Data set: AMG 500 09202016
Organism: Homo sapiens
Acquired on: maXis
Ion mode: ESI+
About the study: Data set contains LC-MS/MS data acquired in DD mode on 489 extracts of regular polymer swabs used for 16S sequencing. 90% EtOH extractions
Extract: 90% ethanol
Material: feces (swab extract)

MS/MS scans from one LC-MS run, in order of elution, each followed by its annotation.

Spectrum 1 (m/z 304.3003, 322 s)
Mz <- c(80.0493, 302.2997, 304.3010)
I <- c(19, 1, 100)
ann <- c("C5H6N+", NA, "C21H38N+ precursor")
Annotation: Ion formula C21H38N+; adduct and structure open. Class: Pyridines and derivatives. (p = 1.00)

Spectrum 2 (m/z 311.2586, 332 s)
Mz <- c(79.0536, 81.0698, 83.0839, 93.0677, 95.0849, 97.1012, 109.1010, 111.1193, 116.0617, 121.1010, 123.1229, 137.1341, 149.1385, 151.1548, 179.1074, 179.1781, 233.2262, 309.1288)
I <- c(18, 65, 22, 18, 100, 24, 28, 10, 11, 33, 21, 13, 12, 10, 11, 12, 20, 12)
ann <- c("C6H7+", "C6H9+", NA, NA, "C7H11+", "C7H13+", "C8H13+", NA, "C9H8+•", "C9H13+", NA, NA, NA, NA, NA, NA, "C17H29+ (loss of C2H6O3)", NA)
Annotation: Ion formula C19H35O3+; adduct and structure open. (p = 1.00)

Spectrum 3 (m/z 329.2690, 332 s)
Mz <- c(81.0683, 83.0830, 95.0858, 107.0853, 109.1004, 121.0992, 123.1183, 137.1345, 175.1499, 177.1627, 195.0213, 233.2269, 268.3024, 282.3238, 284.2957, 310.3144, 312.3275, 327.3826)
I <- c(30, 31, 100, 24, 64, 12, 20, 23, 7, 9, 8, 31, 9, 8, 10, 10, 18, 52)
ann <- c(NA, NA, "C7H11+", "C8H11+", "C8H13+", NA, NA, NA, NA, NA, NA, "C17H29+ (loss of C2H8O4)", NA, NA, NA, NA, NA, NA)
Annotation: Ion formula C19H37O4+; adduct and structure open. (p = 1.00).
Candidates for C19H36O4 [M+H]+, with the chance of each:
Avocadene 1-acetate, C=CCCCCCCCCCCCC(O)CC(O)COC(C)=O, p=10%
other, p=90%

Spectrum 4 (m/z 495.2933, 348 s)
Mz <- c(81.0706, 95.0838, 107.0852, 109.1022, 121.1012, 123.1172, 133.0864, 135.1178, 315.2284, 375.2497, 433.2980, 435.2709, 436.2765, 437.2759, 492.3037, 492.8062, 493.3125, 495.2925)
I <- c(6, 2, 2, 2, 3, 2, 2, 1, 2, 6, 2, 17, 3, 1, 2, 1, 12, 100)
ann <- c("C6H9+", NA, "C8H11+", NA, "C9H13+", "C9H15+", "C6H13O3+", NA, "C19H32NaO2+", "C21H36NaO4+", NA, "C23H40NaO6+ (loss of C2H4O2)", NA, NA, NA, NA, NA, "C25H44NaO8+ precursor")
Annotation: Ion formula C25H44NaO8+; adduct and structure open. (p = 0.90)

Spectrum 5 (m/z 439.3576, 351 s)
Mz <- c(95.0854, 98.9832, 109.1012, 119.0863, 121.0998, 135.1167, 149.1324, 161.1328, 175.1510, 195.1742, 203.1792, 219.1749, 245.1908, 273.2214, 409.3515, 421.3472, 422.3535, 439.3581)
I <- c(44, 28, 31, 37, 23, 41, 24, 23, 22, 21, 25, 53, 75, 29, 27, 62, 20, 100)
ann <- c("C7H11+", NA, "C8H13+", "C9H11+", NA, "C10H15+", "C11H17+", "C12H17+", NA, "C13H23O+", "C15H23+", "C15H23O+", "C17H25O+", "C19H29O+", NA, "C30H45O+ (loss of H2O)", NA, "C30H47O2+ precursor")
Annotation: Ion formula C30H47O2+; adduct and structure open. (p = 1.00)

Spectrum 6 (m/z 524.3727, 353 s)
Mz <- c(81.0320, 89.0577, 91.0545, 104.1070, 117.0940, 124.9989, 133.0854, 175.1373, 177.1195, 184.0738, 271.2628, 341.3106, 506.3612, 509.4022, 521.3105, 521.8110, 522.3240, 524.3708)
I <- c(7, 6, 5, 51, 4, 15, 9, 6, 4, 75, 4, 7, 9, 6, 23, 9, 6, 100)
ann <- c(NA, NA, "C7H7+", "C5H14NO+", NA, "C2H6O4P+", NA, NA, NA, "C5H15NO4P+", "C17H35O2+", NA, "C26H53NO6P+ (loss of H2O)", NA, NA, NA, NA, "C26H55NO7P+ precursor")
Annotation: Fragments are those of a lysophosphatidylcholine. Mass fits LPC 18:0, C26H54NO7P, as [M+H]+.

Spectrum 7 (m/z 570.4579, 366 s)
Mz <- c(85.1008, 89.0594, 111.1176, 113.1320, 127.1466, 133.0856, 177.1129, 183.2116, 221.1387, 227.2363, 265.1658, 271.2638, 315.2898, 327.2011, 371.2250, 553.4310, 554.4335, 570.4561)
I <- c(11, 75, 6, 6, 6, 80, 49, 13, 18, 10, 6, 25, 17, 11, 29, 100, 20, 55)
ann <- c("C6H13+", "C4H9O2+", "C8H15+", "C8H17+", NA, "C6H13O3+", "C8H17O4+", "C13H27+", "C10H21O5+", "C15H31O+", NA, "C17H35O2+", NA, "C14H31O8+", NA, "C29H61O9+ (loss of NH3)", NA, "C29H64NO9+ precursor")
Annotation: Likely formula C29H60O9 ([M+NH4]+, ion C29H64NO9+). Class: Organooxygen compounds. (p = 0.96).
Candidates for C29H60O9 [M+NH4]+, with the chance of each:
CCCCCCCCCCCCCOCCOCCOCCOCCOCCOCCOCCOCCO, p=33%
CC(C)CCCCCCCCCCOCCOCCOCCOCCOCCOCCOCCOCCO, p=7%
other, p=60%

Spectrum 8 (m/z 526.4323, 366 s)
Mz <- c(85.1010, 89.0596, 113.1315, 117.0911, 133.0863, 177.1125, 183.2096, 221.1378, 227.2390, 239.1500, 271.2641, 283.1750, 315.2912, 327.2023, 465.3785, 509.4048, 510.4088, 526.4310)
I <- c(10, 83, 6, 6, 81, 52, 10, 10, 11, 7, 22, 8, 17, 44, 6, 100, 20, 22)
ann <- c("C6H13+", NA, "C8H17+", "C6H13O2+", NA, NA, NA, NA, NA, NA, "C17H35O2+", "C12H27O7+", NA, "C14H31O8+", "C25H53O7+ (loss of C2H7NO)", "C27H57O8+ (loss of NH3)", NA, "C27H60NO8+ precursor")
Annotation: Likely formula C27H56O8 ([M+NH4]+, ion C27H60NO8+). Class: Organooxygen compounds. (p = 0.91).
Candidates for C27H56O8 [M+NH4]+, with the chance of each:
CCCCCCCCCCCCCOCCOCCOCCOCCOCCOCCOCCO, p=23%
CC(C)CCCCCCCCCCOCCOCCOCCOCCOCCOCCOCCO, p=16%
other, p=61%

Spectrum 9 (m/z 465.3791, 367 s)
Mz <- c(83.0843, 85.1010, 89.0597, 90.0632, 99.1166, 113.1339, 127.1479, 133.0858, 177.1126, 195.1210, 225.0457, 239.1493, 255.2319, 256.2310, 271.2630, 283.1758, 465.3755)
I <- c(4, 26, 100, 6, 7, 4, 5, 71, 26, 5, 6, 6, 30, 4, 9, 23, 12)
ann <- c(NA, "C6H13+", NA, NA, "C7H15+", NA, "C9H19+", NA, NA, NA, NA, "C10H23O6+", "C16H31O2+", NA, "C17H35O2+", "C12H27O7+", "C25H53O7+ precursor")
Annotation: Likely formula C25H52O7 ([M+H]+, ion C25H53O7+). Class: Organooxygen compounds. (p = 0.97).
Candidates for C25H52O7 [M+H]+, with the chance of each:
CCCCCCCCCCCCCOCCOCCOCCOCCOCCOCCO, p=30%
CC(C)CCCCCCCCCCOCCOCCOCCOCCOCCOCCO, p=5%
other, p=65%

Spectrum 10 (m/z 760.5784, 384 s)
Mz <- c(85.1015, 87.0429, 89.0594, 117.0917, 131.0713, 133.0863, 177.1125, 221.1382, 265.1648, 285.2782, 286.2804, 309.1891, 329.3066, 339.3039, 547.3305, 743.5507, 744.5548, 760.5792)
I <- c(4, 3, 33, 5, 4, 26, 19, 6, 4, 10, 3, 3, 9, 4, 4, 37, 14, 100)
ann <- c("C6H13+", NA, "C4H9O2+", "C6H13O2+", NA, "C6H13O3+", "C8H17O4+", "C10H21O5+", "C12H25O6+", "C18H37O2+", NA, NA, "C23H39N+•", "C25H39+", "C24H51O13+", "C38H79O13+ (loss of NH3)", NA, "C38H82NO13+ precursor")
Annotation: Ion formula C38H82NO13+; adduct and structure open. Class: Organooxygen compounds. (p = 0.96)

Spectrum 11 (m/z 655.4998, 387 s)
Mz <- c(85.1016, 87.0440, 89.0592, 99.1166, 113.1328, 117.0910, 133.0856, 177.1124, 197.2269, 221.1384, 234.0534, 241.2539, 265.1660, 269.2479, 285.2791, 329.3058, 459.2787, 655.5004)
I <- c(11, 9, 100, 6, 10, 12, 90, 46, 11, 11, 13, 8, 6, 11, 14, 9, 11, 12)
ann <- c("C6H13+", "C4H7O2+", "C4H9O2+", "C7H15+", "C8H17+", "C6H13O2+", "C6H13O3+", "C8H17O4+", "C14H29+", "C10H21O5+", NA, NA, NA, "C17H33O2+", "C18H37O2+", "C20H41O3+", "C20H43O11+", "C34H71O11+ precursor")
Annotation: Likely formula C34H70O11 ([M+H]+, ion C34H71O11+). Class: Organooxygen compounds. (p = 0.95).
Candidates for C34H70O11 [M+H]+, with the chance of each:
CCCCCCCCCCCCCCOCCOCCOCCOCCOCCOCCOCCOCCOCCOCCO, p=47%
other, p=53%

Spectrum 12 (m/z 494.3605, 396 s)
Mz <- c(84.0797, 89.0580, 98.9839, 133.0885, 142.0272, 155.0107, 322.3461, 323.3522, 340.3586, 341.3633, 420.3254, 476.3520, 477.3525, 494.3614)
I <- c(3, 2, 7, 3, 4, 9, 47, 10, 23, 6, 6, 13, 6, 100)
ann <- c(NA, NA, "H4O4P+", NA, "C2H9NO4P+", "C3H8O5P+", "C22H44N+", NA, "C22H46NO+", NA, NA, NA, NA, "C25H53NO6P+ precursor")
Annotation: Lipid LPE O-20:1 (C25H52NO6P, [M+H]+); chains and positions are not fixed. (p = 0.94)
